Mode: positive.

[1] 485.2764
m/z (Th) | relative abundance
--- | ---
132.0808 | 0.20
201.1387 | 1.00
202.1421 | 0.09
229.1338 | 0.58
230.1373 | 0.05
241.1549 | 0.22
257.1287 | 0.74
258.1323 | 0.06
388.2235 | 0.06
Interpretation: C26H37N4O5+; most likely C26H36N4O5 as [M+H]+. No structure assigned. Class: Carboxylic acids and derivatives. Confidence 0.95. Eluted at 3.6 min.
Peak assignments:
132.0808 C9H10N+
201.1387 C13H17N2+
229.1338 C14H17N2O+
241.1549 C12H21N2O3+
257.1287 C15H17N2O2+
388.2235 C21H30N3O4+ (loss of C5H7NO)

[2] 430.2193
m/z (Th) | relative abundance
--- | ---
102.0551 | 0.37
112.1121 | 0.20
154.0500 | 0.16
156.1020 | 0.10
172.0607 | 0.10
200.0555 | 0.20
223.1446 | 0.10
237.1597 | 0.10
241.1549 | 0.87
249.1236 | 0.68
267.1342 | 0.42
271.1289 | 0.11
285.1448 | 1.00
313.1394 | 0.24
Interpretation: C19H32N3O8+; most likely C19H31N3O8 as [M+H]+. No structure assigned. Confidence 0.96. Eluted at 3.7 min.
Peak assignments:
102.0551 C4H8NO2+
112.1121 C7H14N+
154.0500 C7H8NO3+
156.1020 C8H14NO2+
172.0607 C7H10NO4+
200.0555 C8H10NO5+
223.1446 C12H19N2O2+
237.1597 C13H21N2O2+
241.1549 C12H21N2O3+
249.1236 C13H17N2O3+
267.1342 C13H19N2O4+
271.1289 C12H19N2O5+
285.1448 C13H21N2O5+
313.1394 C14H21N2O6+

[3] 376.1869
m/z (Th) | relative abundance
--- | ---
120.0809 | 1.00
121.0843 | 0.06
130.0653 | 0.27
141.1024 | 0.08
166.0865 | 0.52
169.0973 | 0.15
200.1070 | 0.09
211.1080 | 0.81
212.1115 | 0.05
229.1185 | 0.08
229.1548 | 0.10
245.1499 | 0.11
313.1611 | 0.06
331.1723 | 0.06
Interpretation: The ion is C19H26N3O5+. Confidence 1.00. Eluted at 3.7 min.
Peak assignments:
120.0809 C8H10N+
130.0653 C9H8N+
141.1024 C7H13N2O+
166.0865 C9H12NO2+
169.0973 C8H13N2O2+
200.1070 C13H14NO+
211.1080 C10H15N2O3+
229.1185 C10H17N2O4+
229.1548 C11H21N2O3+
245.1499 C11H21N2O4+

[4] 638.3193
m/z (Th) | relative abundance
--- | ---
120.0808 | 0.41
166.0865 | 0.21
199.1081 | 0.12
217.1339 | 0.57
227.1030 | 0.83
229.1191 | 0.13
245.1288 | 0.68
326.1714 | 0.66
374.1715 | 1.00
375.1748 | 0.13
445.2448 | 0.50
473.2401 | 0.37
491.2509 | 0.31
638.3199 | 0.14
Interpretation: C33H44N5O8+; most likely C33H43N5O8 as [M+H]+. No structure assigned. Confidence 1.00. Eluted at 3.7 min.
Chance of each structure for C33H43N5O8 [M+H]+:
CC(C)C(NC(=O)C(CCC(=O)O)NC(=O)C1CCCN1C(=O)C(N)Cc1ccccc1)C(=O)NC(Cc1ccccc1)C(=O)O (in silico), p=0.22
other, p=0.78
Peak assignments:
120.0808 C8H10N+
166.0865 C9H12NO2+
199.1081 C9H15N2O3+
217.1339 C13H17N2O+
227.1030 C10H15N2O4+
229.1191 C10H17N2O4+
245.1288 C14H17N2O2+
326.1714 C15H24N3O5+
374.1715 C19H24N3O5+
445.2448 C23H33N4O5+
473.2401 C24H33N4O6+
491.2509 C24H35N4O7+
638.3199 precursor

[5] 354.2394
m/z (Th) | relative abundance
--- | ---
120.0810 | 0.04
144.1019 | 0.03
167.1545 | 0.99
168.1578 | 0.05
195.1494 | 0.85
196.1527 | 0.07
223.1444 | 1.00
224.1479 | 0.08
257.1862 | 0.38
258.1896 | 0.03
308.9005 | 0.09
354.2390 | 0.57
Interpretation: C18H32N3O4+; most likely C18H31N3O4 as [M+H]+. No structure assigned. Confidence 0.92. Eluted at 3.7 min.
Peak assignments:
167.1545 C10H19N2+
195.1494 C11H19N2O+
223.1444 C12H19N2O2+
257.1862 C13H25N2O3+ (loss of C5H7NO)
354.2390 precursor

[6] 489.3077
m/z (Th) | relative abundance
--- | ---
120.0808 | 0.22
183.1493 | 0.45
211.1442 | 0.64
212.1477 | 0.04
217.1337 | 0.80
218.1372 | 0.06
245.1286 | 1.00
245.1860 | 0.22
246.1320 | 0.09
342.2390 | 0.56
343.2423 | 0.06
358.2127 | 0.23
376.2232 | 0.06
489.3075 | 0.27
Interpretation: C26H41N4O5+; most likely C26H40N4O5 as [M+H]+. No structure assigned. Class: Polypeptides. Confidence 1.00. Eluted at 3.7 min.
Peak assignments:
120.0808 C8H10N+
183.1493 C10H19N2O+
211.1442 C11H19N2O2+
217.1337 C13H17N2O+
245.1286 C14H17N2O2+
245.1860 C12H25N2O3+
342.2390 C17H32N3O4+
358.2127 C20H28N3O3+
376.2232 C20H30N3O4+
489.3075 precursor

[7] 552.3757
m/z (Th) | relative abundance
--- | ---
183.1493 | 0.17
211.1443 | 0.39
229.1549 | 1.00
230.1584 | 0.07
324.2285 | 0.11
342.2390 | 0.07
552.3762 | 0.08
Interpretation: C28H50N5O6+; most likely C28H49N5O6 as [M+H]+. No structure assigned. Class: Carboxylic acids and derivatives. Confidence 0.98. Eluted at 3.8 min.
Chance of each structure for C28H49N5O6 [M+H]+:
CC(C)CC(N)C(=O)N1CCCC1C(=O)NC(CC(C)C)C(=O)N1CCCC1C(=O)NC(CC(C)C)C(=O)O, p=0.33
CCC(C)C(N)C(=O)N1CCCC1C(=O)NC(C(=O)N1CCCC1C(=O)NC(C(=O)O)C(C)CC)C(C)CC (in silico), p=0.10
other, p=0.57
Peak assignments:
183.1493 C10H19N2O+
211.1443 C11H19N2O2+
229.1549 C11H21N2O3+
324.2285 C17H30N3O3+
342.2390 C17H32N3O4+
552.3762 precursor

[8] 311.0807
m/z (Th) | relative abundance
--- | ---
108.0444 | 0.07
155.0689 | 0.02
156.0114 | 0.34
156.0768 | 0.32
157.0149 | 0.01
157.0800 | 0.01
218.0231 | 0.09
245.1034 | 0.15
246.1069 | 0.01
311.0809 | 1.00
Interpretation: [M+H]+, C12H14N4O4S, COc1cc(NS(=O)(=O)c2ccc(N)cc2)nc(OC)n1, Sulfadimethoxine [level 2]. Eluted at 3.8 min.
Peak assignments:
108.0444 C6H6NO+
156.0114 C6H6NO2S+ (*S(=O)(=O)c1ccc(N)cc1)
156.0768 C6H10N3O2+ (*Nc1cc(OC)nc(OC)n1)
218.0231 C6H8N3O4S+ (*S(=O)(=O)Nc1cc(OC)nc(OC)n1)
245.1034 C12H13N4O2+ (loss of H2O2S)
311.0809 precursor

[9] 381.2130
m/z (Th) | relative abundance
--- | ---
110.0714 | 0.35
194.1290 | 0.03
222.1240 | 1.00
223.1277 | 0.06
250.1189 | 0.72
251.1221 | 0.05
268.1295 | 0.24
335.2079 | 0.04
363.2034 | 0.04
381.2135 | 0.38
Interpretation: C18H29N4O5+; most likely C18H28N4O5 as [M+H]+. No structure assigned. Confidence 0.99. Eluted at 3.9 min.
Peak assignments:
110.0714 C5H8N3+
222.1240 C11H16N3O2+
250.1189 C12H16N3O3+
268.1295 C12H18N3O4+
335.2079 C17H27N4O3+ (loss of CH2O2)
363.2034 C18H27N4O4+ (loss of H2O)
381.2135 precursor

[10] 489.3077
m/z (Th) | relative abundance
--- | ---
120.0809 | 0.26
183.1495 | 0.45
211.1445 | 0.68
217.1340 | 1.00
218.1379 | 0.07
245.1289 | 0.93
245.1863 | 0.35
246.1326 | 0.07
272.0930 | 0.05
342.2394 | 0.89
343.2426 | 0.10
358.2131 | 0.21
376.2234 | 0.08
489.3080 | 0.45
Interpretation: C26H41N4O5+; most likely C26H40N4O5 as [M+H]+. No structure assigned. Class: Polypeptides. Confidence 1.00. Eluted at 4.2 min.
Peak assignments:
120.0809 C8H10N+
183.1495 C10H19N2O+
211.1445 C11H19N2O2+
217.1340 C13H17N2O+
245.1289 C14H17N2O2+
245.1863 C12H25N2O3+
272.0930 C15H14NO4+
342.2394 C17H32N3O4+
358.2131 C20H28N3O3+
376.2234 C20H30N3O4+
489.3080 precursor

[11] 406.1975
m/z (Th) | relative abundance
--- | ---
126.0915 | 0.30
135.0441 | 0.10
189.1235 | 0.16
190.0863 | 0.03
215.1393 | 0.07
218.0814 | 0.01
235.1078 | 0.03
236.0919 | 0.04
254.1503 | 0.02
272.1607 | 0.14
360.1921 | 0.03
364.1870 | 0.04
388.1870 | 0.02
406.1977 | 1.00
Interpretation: C20H28N3O6+; most likely C20H27N3O6 as [M+H]+. No structure assigned. Class: Carboxylic acids and derivatives. Confidence 0.91. Eluted at 4.3 min.
Chance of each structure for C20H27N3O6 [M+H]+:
CC(=O)NCCCCC(NC1CCc2ccccc2N(CC(=O)O)C1=O)C(=O)O (in silico), p=0.12
other, p=0.88
Peak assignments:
126.0915 C7H12NO+
135.0441 C8H7O2+
189.1235 C8H17N2O3+
190.0863 C11H12NO2+
215.1393 C10H19N2O3+
218.0814 C12H12NO3+
235.1078 C12H15N2O3+
236.0919 C12H14NO4+
254.1503 C12H20N3O3+
272.1607 C12H22N3O4+
360.1921 C19H26N3O4+ (loss of CH2O2)
364.1870 C18H26N3O5+ (loss of C2H2O)
388.1870 C20H26N3O5+ (loss of H2O)
406.1977 precursor

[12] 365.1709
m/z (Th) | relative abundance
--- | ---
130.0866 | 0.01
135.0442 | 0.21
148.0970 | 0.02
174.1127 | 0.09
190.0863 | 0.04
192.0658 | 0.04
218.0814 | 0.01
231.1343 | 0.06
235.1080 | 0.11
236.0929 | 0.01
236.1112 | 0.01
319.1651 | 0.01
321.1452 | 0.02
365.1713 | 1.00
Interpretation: C18H25N2O6+; most likely C18H24N2O6 as [M+H]+. No structure assigned. Class: Carboxylic acids and derivatives. Confidence 0.84. Eluted at 4.4 min.
Peak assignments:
130.0866 C6H12NO2+
135.0442 C8H7O2+
148.0970 C6H14NO3+
174.1127 C8H16NO3+
190.0863 C11H12NO2+
192.0658 C10H10NO3+
218.0814 C12H12NO3+
231.1343 C10H19N2O4+
235.1080 C12H15N2O3+
236.0929 C12H14NO4+
319.1651 C17H23N2O4+ (loss of CH2O2)
321.1452 C16H21N2O5+ (loss of C2H4O)
365.1713 precursor

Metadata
Species: Mycobacterium sp. BK558
Mass spectrometer: Q Exactive
Sample metadata: method: C18 reverse phase, positive mode, Q Exactive; medium: R2A; material: culture supernatant; extract: methanol-water (1:1); strain: Mycobacterium sp. BK558
Data set: Populus trees 153 microbial isolates
MassIVE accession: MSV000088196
